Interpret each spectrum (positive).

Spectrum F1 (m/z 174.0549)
strong (>30%): 146.0599 [C9H8NO+ (loss of CO)]
medium (5-30%): 174.0549 [C10H8NO2+ (precursor)]
weak (<5%): 148.9770
What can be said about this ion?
Ion formula C10H8NO2+; adduct and structure open. Confidence 1.00. Observed at 9.7 min.
Ranked candidates: (2-oxo-2,3-dihydro-1H-indol-3-yl)acetic acid, O=C(O)CC1C(O)=Nc2ccccc21 as [M+H-H2O]+: 26% | N-Phenylmaleimide, O=C1C=CC(=O)N1c1ccccc1 as [M+H]+: 4% | other: 70%

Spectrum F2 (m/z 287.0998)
strong (>30%): 287.1000 [C13H16N2NaO4+ (precursor)]
medium (5-30%): 123.0529 [C4H8N2NaO+ (loss of C9H8O3)] 169.0582 [C5H10N2NaO3+ (loss of C8H6O)] 270.0734 [C13H13NNaO4+ (loss of NH3)]
weak (<5%): 151.0477 [C5H8N2NaO2+ (loss of C8H8O2)] 152.0318 [C5H7NNaO3+ (loss of C8H9NO)] 159.0417 241.0952 242.0786 269.0886
Which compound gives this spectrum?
Phenylacetylglutamine, C13H16N2O4, [M+Na]+, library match (level 2). SMILES N=C(O)CCC(N=C(O)Cc1ccccc1)C(=O)O. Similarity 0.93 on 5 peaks. Observed at 9.3 min.

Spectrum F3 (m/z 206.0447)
strong (>30%): 206.0447 [C10H8NO4+ (precursor)]
medium (5-30%): 116.0529 132.0442 [C8H6NO+ (loss of C2H2O3)] 136.0393 [C7H6NO2+ (loss of C3H2O2)] 160.0394 [C9H6NO2+ (loss of CH2O2)] 164.0342 [C8H6NO3+ (loss of C2H2O)] 178.0501 [C9H8NO3+ (loss of CO)] 188.0342 [C10H6NO3+ (loss of H2O)]
weak (<5%): 108.0442 [C6H6NO+ (loss of C4H2O3)] 133.0521 [C8H7NO+•] 151.8543 169.0289
Identity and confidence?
C10H8NO4+; most likely C10H7NO4 as [M+H]+. No structure assigned. Confidence 0.96. Observed at 8.2 min.

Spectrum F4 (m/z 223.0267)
strong (>30%): 205.0162 [C10H6ClN2O+ (loss of H2O)] 223.0267 [C10H8ClN2O2+ (precursor)]
weak (<5%): 199.9963 210.9294
Identity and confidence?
C10H8ClN2O2+; most likely C10H7ClN2O2 as [M+H]+. No structure assigned. Confidence 0.90. Observed at 9.7 min.

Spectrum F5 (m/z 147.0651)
strong (>30%): 69.0336 [C4H5O+ (loss of C2H6O3)]
medium (5-30%): 55.0545 [C4H7+ (loss of C2H4O4)] 57.0338 [C3H5O+ (loss of C3H6O3)] 61.0286 [C2H5O2+ (loss of C4H6O2)] 83.0491 [C5H7O+ (loss of CH2O2 + H2O)] 85.0284 [C4H5O2+ (loss of C2H6O2)] 87.0440 [C4H7O2+ (loss of C2H4O2)] 111.0441 [C6H7O2+ (loss of 2 H2O)] 123.9644 124.0149 124.0311 128.9507 147.0653 [C6H11O4+ (precursor)]
weak (<5%): 55.0181 55.9347 71.0492 [C4H7O+ (loss of C2H4O3)] 73.0285 81.0335 99.0441 [C5H7O2+ (loss of CH4O2)] 119.0856 129.0544 [C6H9O3+ (loss of H2O)] 142.0255
Annotation?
Ion formula C6H11O4+; adduct and structure open. Confidence 1.00. Observed at 10.1 min.

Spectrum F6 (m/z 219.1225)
strong (>30%): 73.0648 [C4H9O+ (loss of C6H10O4)] 101.0597 [C5H9O2+ (loss of C5H10O3)] 219.1226 [C10H19O5+ (precursor)]
medium (5-30%): 55.0546 [C4H7+ (loss of C6H12O5)] 57.0338 [C3H5O+ (loss of C7H14O4)] 71.0492 [C4H7O+ (loss of C6H12O4)] 83.0491 [C5H7O+ (loss of C5H12O4)] 119.0703 [C5H11O3+ (loss of C5H8O2)]
weak (<5%): 132.0445 158.0601
Which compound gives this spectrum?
Ion formula C10H19O5+; adduct and structure open. Confidence 0.98. Observed at 8.3 min.

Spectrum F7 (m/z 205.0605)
strong (>30%): 133.0759 [C8H9N2+ (loss of C2O3)] 161.0709 [C9H9N2O+ (loss of CO2)] 205.0605 [C10H9N2O3+ (precursor)]
medium (5-30%): 55.9346 90.9477 106.0652 [C7H8N+ (loss of C3HNO3)] 132.9584 147.0552 [C8H7N2O+ (loss of C2H2O2)] 149.0235 [C8H5O3+ (loss of C2H4N2)] 150.9690 159.0555 [C9H7N2O+ (loss of CH2O2)] 160.9530 181.9608
weak (<5%): 151.9766 160.0628 199.9732
Which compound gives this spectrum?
Ion formula C10H9N2O3+; adduct and structure open. Confidence 1.00. Observed at 8.3 min.
Ranked candidates for C10H8N2O3 [M+H]+: 2-(2-oxoquinoxalin-1-yl)acetic acid, O=C(O)Cn1c(=O)cnc2ccccc21: 45% | 3a,5-dihydro-3H-[1,3]oxazolo[3,4-a]quinoxaline-1,4-dione, O=C1Nc2ccccc2N2C(=O)OCC12: 8% | other: 47%

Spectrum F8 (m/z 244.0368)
strong (>30%): 155.0257 [C8H8ClO+ (loss of C2H3NO3)] 170.0366 [C8H9ClNO+ (loss of C2H2O3)] 198.0315 [C9H9ClNO2+ (loss of CH2O2)]
medium (5-30%): 157.0053 [C7H6ClO2+ (loss of C3H5NO2)] 181.0051 [C9H6ClO2+ (loss of CH5NO2)] 199.0153 [C9H8ClO3+ (loss of CH3NO)] 216.0426 [C9H11ClNO3+ (loss of CO)]
weak (<5%): 92.0818 134.0593 135.0671 153.0101
Annotation?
C10H11ClNO4+; most likely C10H10ClNO4 as [M+H]+. No structure assigned. Likely class: Carboxylic acids and derivatives. Confidence 0.97. Observed at 9.6 min.
Ranked candidates for C10H10ClNO4 [M+H]+: 3-(3-chloro-4-hydroxyphenyl)-2-formamidopropanoic acid, O=CNC(Cc1ccc(O)c(Cl)c1)C(=O)O (in silico): 19% | other: 81%

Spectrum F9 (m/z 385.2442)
strong (>30%): 70.0652 [C4H8N+] 155.0815 [C7H11N2O2+] 254.1497 [C12H20N3O3+ (loss of C6H13NO2)] 385.2437 [C18H33N4O5+ (precursor)]
medium (5-30%): 72.0808 [C4H10N+] 127.0862 [C6H11N2O+] 129.1020 [C6H13N2O+] 132.1018 [C6H14NO2+] 157.0972 [C7H13N2O2+] 226.1548 [C11H20N3O2+ (loss of C7H13NO3)] 231.1702 [C11H23N2O3+ (loss of C7H10N2O2)] 272.1608 [C12H22N3O4+ (loss of C6H11NO)] 288.1910 [C13H26N3O4+ (loss of C5H7NO)]
weak (<5%): 367.2351 367.3352
Which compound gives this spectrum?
C18H33N4O5+; most likely C18H32N4O5 as [M+H]+. No structure assigned. Confidence 0.98. Observed at 9.3 min.
Ranked candidates for C18H32N4O5 [M+H]+: CC(C)CC(NC(=O)C(NC(=O)CNC(=O)C1CCCN1)C(C)C)C(=O)O (in silico): 10% | CCC(C)C(NC(=O)C(NC(=O)CNC(=O)C1CCCN1)C(C)C)C(=O)O (in silico): 7% | other: 83%

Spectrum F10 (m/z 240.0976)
strong (>30%): 72.0808 [C4H10N+ (loss of C6H4N2O4)] 113.0345 [C4H5N2O2+ (loss of C6H9NO2)] 166.0973 [C8H12N3O+ (loss of C2H2O3)] 194.0924 [C9H12N3O2+ (loss of CH2O2)] 240.0977 [C10H14N3O4+ (precursor)]
medium (5-30%): 95.0240 [C4H3N2O+ (loss of C6H11NO3)]
weak (<5%): 118.0858 183.1127
Annotation?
C10H14N3O4+; most likely C10H13N3O4 as [M+H]+. No structure assigned. Likely class: Carboxylic acids and derivatives. Confidence 0.73. Observed at 8.5 min.
Ranked candidates for C10H13N3O4 [M+H]+: CC(C)C(NC(=O)C(=O)c1cnc[nH]1)C(=O)O (in silico): 12% | other: 88%

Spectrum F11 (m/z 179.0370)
strong (>30%): 126.0913 144.0682 [C9H8N2+•]
medium (5-30%): 56.0498 [C3H6N+ (loss of C6H2ClN)] 179.0372 [C9H8ClN2+ (precursor)]
weak (<5%): 98.0600
Best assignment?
Ion formula C9H8ClN2+; adduct and structure open. Confidence 0.91. Observed at 9.6 min.
Ranked candidates for C9H7ClN2 [M+H]+: 5-chloroquinolin-8-amine, Nc1ccc(Cl)c2cccnc12: 13% | other: 87%

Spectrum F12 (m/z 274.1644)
strong (>30%): 74.0600 [C3H8NO+] 274.1648 [C13H24NO5+ (precursor)]
medium (5-30%): 58.0654 [C3H8N+] 100.0756 [C5H10NO+ (loss of C8H14O4)] 123.1167 [C9H15+ (loss of C4H9NO5)] 156.1383 [C9H18NO+ (loss of C4H6O4)]
weak (<5%): 68.0632 72.0806 108.9959 197.0580
Which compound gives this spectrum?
C13H24NO5+; most likely C13H23NO5 as [M+H]+. No structure assigned. Likely class: Piperidines. Confidence 0.99. Observed at 8.8 min.
Ranked candidates for C13H23NO5 [M+H]+: CC1(C)CC(OC(=O)CCC(=O)O)CC(C)(C)N1O: 42% | CC(C(=O)O)C(=O)OC1CC(C)(C)N(O)C(C)(C)C1: 17% | CC1(C)CCC(OC(=O)CCC(=O)O)C(C)(C)N1O: 6% | 1-O-ethyl 2-O-(1-hydroxy-2,2,6,6-tetramethylpiperidin-4-yl), CCOC(=O)C(=O)OC1CC(C)(C)N(O)C(C)(C)C1: 5% | CC1(C)C(O)CCN(OC(=O)CCC(=O)O)C1(C)C: 5% | other: 25%

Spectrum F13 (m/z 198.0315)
strong (>30%): 155.0258 [C8H8ClO+ (loss of HNCO)] 170.0367 [C8H9ClNO+ (loss of CO)] 198.0317 [C9H9ClNO2+ (precursor)]
medium (5-30%): 106.0652 [C7H8N+ (loss of C2HClO2)] 125.0153 [C7H6Cl+ (loss of C2H3NO2)] 134.0601 [C8H8NO+ (loss of CHClO)] 135.0678 [C8H9NO+•] 153.0101 [C8H6ClO+ (loss of CH3NO)] 169.0354 180.0214 [C9H7ClNO+ (loss of H2O)]
weak (<5%): 91.0542 181.0049
What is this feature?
Ion formula C9H9ClNO2+; adduct and structure open. Confidence 1.00. Observed at 9.6 min.

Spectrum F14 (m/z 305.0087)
strong (>30%): 161.9871 [C6H6Cl2N+ (loss of C5H5NO4)] 203.9978 [C8H8Cl2NO+ (loss of C3H3NO3)] 213.9822 [C9H6Cl2NO+ (loss of C2H5NO3)] 241.9769 [C10H6Cl2NO2+ (loss of CH5NO2)] 259.9872 [C10H8Cl2NO3+ (loss of CH3NO)] 269.9720 [C11H6Cl2NO3+ (loss of H2O + NH3)]
medium (5-30%): 99.0077 [C4H3O3+] 184.0738 187.9664 [C7H4Cl2NO+ (loss of C4H7NO3)] 217.9770 [C8H6Cl2NO2+ (loss of C3H5NO2)] 231.0095 [C9H9Cl2N2O+ (loss of C2H2O3)] 231.9931 [C9H8Cl2NO2+ (loss of C2H3NO2)] 259.0020 287.9824 [C11H8Cl2NO4+ (loss of NH3)] 305.0083 [C11H11Cl2N2O4+ (precursor)]
weak (<5%): 89.9768
Best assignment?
C11H11Cl2N2O4+; most likely C11H10Cl2N2O4 as [M+H]+. No structure assigned. Confidence 0.98. Observed at 9.2 min.

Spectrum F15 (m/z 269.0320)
strong (>30%): 189.0653 [C10H9N2O2+ (loss of CHClO2)] 223.0265 [C10H8ClN2O2+ (loss of CH2O2)] 234.0636 [C11H10N2O4+•] 241.0372 [C10H10ClN2O3+ (loss of CO)] 269.0328 [C11H10ClN2O4+ (precursor)]
medium (5-30%): 74.0236 [C2H4NO2+ (loss of C9H6ClNO2)] 101.8965 146.0597 [C9H8NO+ (loss of C2H2ClNO3)] 159.0570 160.0392 [C9H6NO2+ (loss of C2H4ClNO2)] 161.0470 161.0706 [C9H9N2O+ (loss of C2HClO3)] 172.0396 [C10H6NO2+ (loss of CH4ClNO2)] 180.0206 [C9H7ClNO+ (loss of C2H3NO3)] 187.0508 [C10H7N2O2+ (loss of CH3ClO2)] 188.0576 190.0503 [C10H8NO3+ (loss of CH2ClNO)] 190.0733 [C10H10N2O2+•] 195.0316 [C9H8ClN2O+ (loss of C2H2O3)] 196.0151 [C9H7ClNO2+ (loss of C2H3NO2)] 197.0113 [C8H6ClN2O2+ (loss of C3H4O2)] 216.0532 224.0099 [C10H7ClNO3+ (loss of CH3NO)] 233.0562 [C11H9N2O4+ (loss of HCl)]
weak (<5%): 76.0045
Which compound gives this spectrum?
Ion formula C11H10ClN2O4+; adduct and structure open. Confidence 0.99. Observed at 9.3 min.

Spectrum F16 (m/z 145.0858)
strong (>30%): 99.0440 [C5H7O2+ (loss of C2H6O)] 121.9661 122.0191
medium (5-30%): 57.0339 [C3H5O+ (loss of C4H8O2)] 61.0287 [C2H5O2+ (loss of C5H8O)] 62.9293 71.0492 [C4H7O+ (loss of C3H6O2)] 81.0335 [C5H5O+ (loss of C2H8O2)] 85.0283 [C4H5O2+ (loss of C3H8O)] 85.0647 [C5H9O+ (loss of C2H4O2)] 127.0390
weak (<5%): 57.0701 84.9597 97.0079 100.1119 101.0230
What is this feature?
C7H13O3+; most likely C7H12O3 as [M+H]+. No structure assigned. Confidence 0.92. Observed at 8.5 min.
Ranked candidates for C7H12O3 [M+H]+: Ethyl levulinate, CCOC(=O)CCC(C)=O: 37% | 6-ethoxyoxan-2-one, CCOC1CCCC(=O)O1: 4% | other: 59%

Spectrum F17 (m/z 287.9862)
strong (>30%): 113.0345 120.0807 [C8H10N+ (loss of C2HBrO4)] 198.9757 [C8H8BrO+ (loss of C2H3NO3)] 213.9859 [C8H9BrNO+ (loss of C2H2O3)] 241.9810 [C9H9BrNO2+ (loss of CH2O2)]
medium (5-30%): 80.9400 104.1066 107.0264 135.0680 184.0723 199.9618 200.9540 [C7H6BrO2+ (loss of C3H5NO2)] 208.2548 214.0971 224.9551 [C9H6BrO2+ (loss of CH5NO2)] 242.0921 242.9651 [C9H8BrO3+ (loss of CH3NO)]
Best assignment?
C10H11BrNO4+; most likely C10H10BrNO4 as [M+H]+. No structure assigned. Likely class: Carboxylic acids and derivatives. Confidence 0.97. Observed at 9.9 min.
Ranked candidates for C10H10BrNO4 [M+H]+: O=CNC(Cc1ccc(O)c(Br)c1)C(=O)O (in silico): 16% | other: 84%

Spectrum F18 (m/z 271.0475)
strong (>30%): 128.0257 [C6H7ClN+ (loss of C5H5NO4)] 170.0367 [C8H9ClNO+ (loss of C3H3NO3)] 180.0208 [C9H7ClNO+ (loss of C2H5NO3)] 208.0160 [C10H7ClNO2+ (loss of CH5NO2)] 226.0266 [C10H9ClNO3+ (loss of CH3NO)] 236.0110 [C11H7ClNO3+ (loss of H2O + NH3)] 254.0219 [C11H9ClNO4+ (loss of NH3)]
medium (5-30%): 60.9325 72.0807 121.0885 123.8964 127.0588 184.0162 [C8H7ClNO2+ (loss of C3H5NO2)] 198.0318 [C9H9ClNO2+ (loss of C2H3NO2)] 271.0476 [C11H12ClN2O4+ (precursor)]
Identity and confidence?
C11H12ClN2O4+; most likely C11H11ClN2O4 as [M+H]+. No structure assigned. Confidence 0.98. Observed at 8.6 min.
Ranked candidates for C11H11ClN2O4 [M+H]+: NC(CC(=O)c1ccc(Cl)cc1NC=O)C(=O)O (in silico): 19% | other: 81%

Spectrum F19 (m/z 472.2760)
strong (>30%): 155.0813 [C7H11N2O2+] 254.1496 [C12H20N3O3+] 472.2765 [C21H38N5O7+ (precursor)]
medium (5-30%): 70.0650 [C4H8N+] 72.0806 [C4H10N+] 86.0964 [C5H12N+] 213.1591 [C11H21N2O2+] 219.1335 [C9H19N2O4+] 226.1544 [C11H20N3O2+] 339.2382 367.2353
weak (<5%): 127.0867 254.1765 270.1806 454.2672
Which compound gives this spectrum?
C21H38N5O7+; most likely C21H37N5O7 as [M+H]+. No structure assigned. Confidence 0.99. Observed at 8.8 min.
Ranked candidates for C21H37N5O7 [M+H]+: CCC(C)C(NC(=O)C(NC(=O)CNC(=O)C1CCCN1)C(C)C)C(=O)NC(CO)C(=O)O (in silico): 10% | CC(C)CC(NC(=O)C(NC(=O)CNC(=O)C1CCCN1)C(C)C)C(=O)NC(CO)C(=O)O (in silico): 4% | other: 86%

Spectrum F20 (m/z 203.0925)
strong (>30%): 160.0870 [C9H10N3+ (loss of HNCO)] 186.0661 [C10H8N3O+ (loss of NH3)] 203.0926 [C10H11N4O+ (precursor)]
medium (5-30%): 84.9597 143.0605 [C9H7N2+ (loss of CH4N2O)] 148.9770
weak (<5%): 102.9704 133.0760 [C8H9N2+ (loss of C2H2N2O)] 185.0090
Identity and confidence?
C10H11N4O+; most likely C10H10N4O as [M+H]+. No structure assigned. Confidence 0.88. Observed at 8.4 min.

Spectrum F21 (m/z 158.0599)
strong (>30%): 130.0651 [C9H8N+ (loss of CO)] 158.0600 [C10H8NO+ (precursor)]
medium (5-30%): 125.0025
weak (<5%): 97.0075 106.9919 112.0749 115.0544
What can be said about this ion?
Ion formula C10H8NO+; adduct and structure open. Confidence 0.99. Observed at 9.9 min.

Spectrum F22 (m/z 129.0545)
strong (>30%): 55.0545 [C4H7+ (loss of C2H2O3)] 55.9347 69.0336 [C4H5O+ (loss of C2H4O2)] 83.0491 [C5H7O+ (loss of CH2O2)] 85.0284 [C4H5O2+ (loss of C2H4O)] 111.0440 [C6H7O2+ (loss of H2O)]
medium (5-30%): 55.0182 [C3H3O+ (loss of C3H6O2)] 57.0338 [C3H5O+ (loss of C3H4O2)] 61.0285 [C2H5O2+ (loss of C4H4O)] 70.9578 71.0492 [C4H7O+ (loss of C2H2O2)] 88.9684 99.0441 [C5H7O2+ (loss of CH2O)] 129.0547 [C6H9O3+ (precursor)]
weak (<5%): 73.0284 [C3H5O2+ (loss of C3H4O)] 81.0334 84.0443 106.9786
Identity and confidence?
Ion formula C6H9O3+; adduct and structure open. May be an in-source fragment. Confidence 1.00. Observed at 10.1 min.

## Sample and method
Species: Homo sapiens
Material: serum (reference material SRM 971)
Method: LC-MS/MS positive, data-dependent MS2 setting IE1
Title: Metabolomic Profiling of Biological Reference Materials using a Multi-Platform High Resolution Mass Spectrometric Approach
